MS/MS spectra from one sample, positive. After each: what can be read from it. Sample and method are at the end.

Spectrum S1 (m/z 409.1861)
[188.070;100(C11H10NO2+) 120.080;59(C8H10N+) 177.102;30(C10H13N2O+) 146.061;23(C9H8NO+) 159.092;20(C10H11N2+) 189.071;12 205.096;6(C11H13N2O2+) 103.052;5 147.059;4 121.077;4 110.069;4 160.086;3 170.060;3 146.028;3]
Assignment: Ion C22H25N4O4+, likely [M+H]+ of C22H24N4O4; structure open. (p = 0.98). Retention time: 3.4 min.
Candidates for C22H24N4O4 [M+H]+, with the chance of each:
NCC(=O)NC(Cc1ccccc1)C(=O)NC(Cc1c[nH]c2ccccc12)C(=O)O, p=0.45
NC(Cc1ccccc1)C(=O)NCC(=O)NC(Cc1c[nH]c2ccccc12)C(=O)O, p=0.27
other, p=0.28

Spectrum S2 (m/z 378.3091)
[305.294;100(C20H37N2+) 378.310;69(C22H40N3O2+ precursor) 332.303;58(C21H38N3+) 306.300;23 334.315;21 333.306;15 95.060;9(C5H7N2+) 240.269;7(C16H34N+) 335.314;5 135.097;5 122.073;5 332.240;5 317.290;5 137.001;4]
Assignment: Ion C22H40N3O2+, likely [M+H]+ of C22H39N3O2; structure open. (p = 0.93). Retention time: 5.0 min.
Candidates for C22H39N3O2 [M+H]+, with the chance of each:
CCCCCCCCCCCCCCCC1NC(C(=O)O)Cc2[nH]cnc21 (in silico), p=0.19
other, p=0.81

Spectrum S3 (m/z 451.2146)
[217.118;100(C9H17N2O4+) 207.114;58 120.082;33 218.117;18(C13H16NO2+) 208.110;10(C15H14N+) 162.088;9(C5H12N3O3+) 163.097;6 144.077;5(C5H10N3O2+) 207.068;5 187.086;5(C11H11N2O+) 110.071;5(C5H8N3+) 197.127;4(C10H17N2O2+) 199.108;4(C9H15N2O3+) 253.080;4]
Assignment: Ion C21H31N4O7+, likely [M+H]+ of C21H30N4O7; structure open. (p = 0.96). Retention time: 2.5 min.
Candidates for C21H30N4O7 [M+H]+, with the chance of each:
CC(O)C(NC(=O)C1CCCN1C(=O)C(Cc1ccccc1)NC(=O)C(N)CO)C(=O)O (in silico), p=0.21
other, p=0.79

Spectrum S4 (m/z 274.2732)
[274.272;100(C16H36NO2+ precursor) 256.263;24(C16H34NO+) 106.085;9(C4H12NO2+) 230.248;8(C14H32NO+) 257.265;4 98.974;3 102.087;2 116.986;2 195.134;2 134.999;2 135.081;2 212.237;1(C14H30N+) 107.092;1 190.983;1]
Assignment: Ion C16H36NO2+, likely [M+H]+ of C16H35NO2; structure open. (p = 0.91). Retention time: 4.8 min.
Candidates, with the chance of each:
Palmitic acid, CCCCCCCCCCCCCCCC(=O)O as [M+NH4]+, p=0.11
Lauryldiethanolamine, CCCCCCCCCCCCN(CCO)CCO as [M+H]+, p=0.05
other, p=0.84

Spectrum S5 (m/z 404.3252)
[331.310;100(C22H39N2+) 404.324;77(C24H42N3O2+ precursor) 358.319;61(C23H40N3+) 360.336;30(C23H42N3+) 332.310;25 359.323;19 95.058;9 361.341;8 343.310;4(C23H39N2+) 331.213;4 369.286;4 343.290;4 171.117;3 121.078;3]
Assignment: Ion C24H42N3O2+, likely [M+H]+ of C24H41N3O2; structure open. (p = 0.94). Retention time: 5.2 min.
Candidates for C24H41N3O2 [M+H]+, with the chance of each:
CCCCCCCCC=CCCCCCCCC1NC(C(=O)O)Cc2[nH]cnc21 (in silico), p=0.20
other, p=0.80

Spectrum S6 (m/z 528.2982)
[281.227;100 349.250;92(C25H33O+) 474.268;91(C27H40NO4S+) 321.255;72(C24H33+) 350.255;44 475.268;39(C24H43O7S+) 211.148;36(C16H19+) 213.161;36(C16H21+) 307.239;33 282.229;31 199.149;26(C15H19+) 331.241;24(C25H31+) 225.167;23(C14H25S+) 241.157;20(C17H21O+)]
Assignment: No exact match. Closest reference: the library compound, CC(CC(=O)NCCS(=O)(=O)O)C1CCC2C3C(O)CC4CC(O)CCC4(C)C3CC(O)C12C ([M+H]+ 502.2833), shifted by +26.0157 (+C2H2). (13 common, 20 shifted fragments) So [M+H]+ of C27H45NO7S. Probably C2H2 more (two carbons and a double bond); the site is not known. The link is tentative. Retention time: 4.6 min.

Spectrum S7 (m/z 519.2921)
[217.032;100 199.021;61 148.004;40 464.280;31 486.262;30 519.291;24(C27H44NaO8+ precursor) 285.259;22(C21H33+) 465.280;15 203.180;15(C15H23+) 189.163;14(C14H21+) 397.276;13(C19H41O8+) 385.305;12(C24H42NaO2+) 175.150;11 149.133;11(C11H17+)]
Assignment: Ion C27H44NaO8+, likely [M+Na]+ of C27H44O8; structure open. (p = 0.93). Retention time: 4.8 min.
Candidates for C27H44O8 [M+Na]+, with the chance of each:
Pregnanediol glucuronide, CC(O)C1CCC2C3CCC4CC(OC5OC(C(=O)O)C(O)C(O)C5O)CCC4(C)C3CCC12C, p=0.44
CC1CC2CC(OC3OC(C(=O)O)C(O)C(O)C3O)CCC2(C)C2CCC3(C)C(CCC3(C)O)C12, p=0.04
other, p=0.52

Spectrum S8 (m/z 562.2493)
[126.022;100(C2H8NO3S+) 464.274;98 339.266;75(C24H35O+) 201.165;52(C12H25S+) 208.063;52(C7H14NO4S+) 215.178;51(C16H23+) 177.127;41(C12H17O+) 321.253;36 465.289;34 159.119;32(C9H19S+) 175.149;31(C10H23S+) 187.149;29 216.182;28 147.118;23(C8H19S+)]
Assignment: Ion formula C26H44NO8S2+; adduct and structure open. (p = 1.00). Retention time: 4.1 min.

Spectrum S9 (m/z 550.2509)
[187.108;100(C8H15N2O3+) 235.107;65(C12H15N2O3+) 263.104;17 188.109;9 318.162;8(C8H24N5O8+) 288.153;8(C12H22N3O5+) 199.108;7(C9H15N2O3+) 171.109;6 120.079;6(C8H10N+) 207.115;5(C16H15+) 236.109;5 181.096;5(C9H13N2O2+) 175.090;4 264.105;4]
Assignment: Ion C25H36N5O9+, likely [M+H]+ of C25H35N5O9; structure open. Class: Polypeptides. (p = 0.95). Retention time: 2.6 min.
Candidates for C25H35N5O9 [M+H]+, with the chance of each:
CC(NC(=O)C1CCCN1C(=O)C(NC(=O)C(Cc1ccccc1)NC(=O)C(N)CC(=O)O)C(C)O)C(=O)O (in silico), p=0.21
other, p=0.79

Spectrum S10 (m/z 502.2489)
[274.138;100(C11H20N3O5+) 201.122;64(C9H17N2O3+) 256.128;53(C11H18N3O4+) 155.080;50(C7H11N2O2+) 159.077;28(C6H11N2O3+) 275.141;13 202.127;9 127.085;9 177.086;7(C6H13N2O4+) 183.110;7 173.093;6 229.119;6 156.084;6 257.132;6]
Assignment: Ion C21H36N5O9+, likely [M+H]+ of C21H35N5O9; structure open. (p = 0.99). Retention time: 2.4 min.
Candidates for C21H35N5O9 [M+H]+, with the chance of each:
CC(C)CC(NC(=O)C(N)CC(=O)O)C(=O)N1CCCC1C(=O)NCC(=O)NC(C(=O)O)C(C)O (in silico), p=0.07
CCC(C)C(NC(=O)C(N)CC(=O)O)C(=O)N1CCCC1C(=O)NCC(=O)NC(C(=O)O)C(C)O (in silico), p=0.04
other, p=0.89

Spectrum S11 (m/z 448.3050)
[337.253;100(C24H33O+) 319.239;69(C24H31+) 227.143;67(C16H19O+) 412.279;57 209.132;54(C16H17+) 227.181;50 213.164;44(C16H21+) 199.147;41(C15H19+) 159.119;37 211.146;32(C16H19+) 158.082;31 185.131;24(C14H17+) 145.102;24 253.193;23]
Assignment: [M+H-H2O]+, C26H43NO6, CC(CCC(=O)NCC(=O)O)C1CCC2C3C(O)CC4CC(O)CCC4(C)C3CC(O)C12C, glycocholic acid [level 2]. Belongs to Steroids and steroid derivatives. Retention time: 4.6 min.

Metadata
Source given for the study: animalia
Mass spectrometer: maXis
Preparation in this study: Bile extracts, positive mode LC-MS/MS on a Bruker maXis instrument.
Material: bile
Method: positive mode LC-MS/MS, maXis
Title: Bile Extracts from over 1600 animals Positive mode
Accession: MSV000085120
